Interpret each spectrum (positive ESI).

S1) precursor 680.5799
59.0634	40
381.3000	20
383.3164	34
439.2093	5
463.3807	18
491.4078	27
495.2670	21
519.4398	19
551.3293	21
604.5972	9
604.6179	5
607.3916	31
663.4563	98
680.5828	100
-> triacylglycerol; TG 38:2; C41H74O6; [M+NH4]+. RT = 8.4 min.
Peak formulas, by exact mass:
m/z 680.5828 precursor
m/z 519.4398 C33H59O4+
m/z 491.4078 C31H55O4+
m/z 463.3807 C29H51O4+
m/z 383.3164 C23H43O4+
m/z 381.3000 C23H41O4+

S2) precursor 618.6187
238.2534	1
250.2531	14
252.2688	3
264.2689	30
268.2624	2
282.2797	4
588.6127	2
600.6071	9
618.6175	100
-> Ion formula C41H80NO2+; adduct and structure open. Likely class: Sphingolipids. RT = 8.7 min.
Peak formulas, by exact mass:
m/z 618.6175 precursor
m/z 600.6071 C41H78NO+ (loss of H2O)
m/z 588.6127 C40H78NO+ (loss of CH2O)
m/z 282.2797 C18H36NO+
m/z 264.2689 C18H34N+
m/z 252.2688 C17H34N+
m/z 250.2531 C17H32N+

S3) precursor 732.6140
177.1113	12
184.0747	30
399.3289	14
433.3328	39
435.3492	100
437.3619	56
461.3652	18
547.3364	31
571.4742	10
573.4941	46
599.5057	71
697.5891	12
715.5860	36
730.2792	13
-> Lipid: TG 42:4 (C45H78O6, [M+NH4]+). RT = 8.7 min.
Peak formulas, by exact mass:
m/z 715.5860 C45H79O6+ (loss of NH3)
m/z 599.5057 C39H67O4+
m/z 571.4742 C37H63O4+
m/z 461.3652 C29H49O4+
m/z 437.3619 C27H49O4+
m/z 435.3492 C27H47O4+
m/z 433.3328 C27H45O4+
m/z 399.3289 C27H43O2+

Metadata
Species: Rattus norvegicus
Study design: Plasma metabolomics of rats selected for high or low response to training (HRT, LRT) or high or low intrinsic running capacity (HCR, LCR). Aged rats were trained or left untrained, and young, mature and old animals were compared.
Method: RP LC-QTOF
Material: plasma
Title: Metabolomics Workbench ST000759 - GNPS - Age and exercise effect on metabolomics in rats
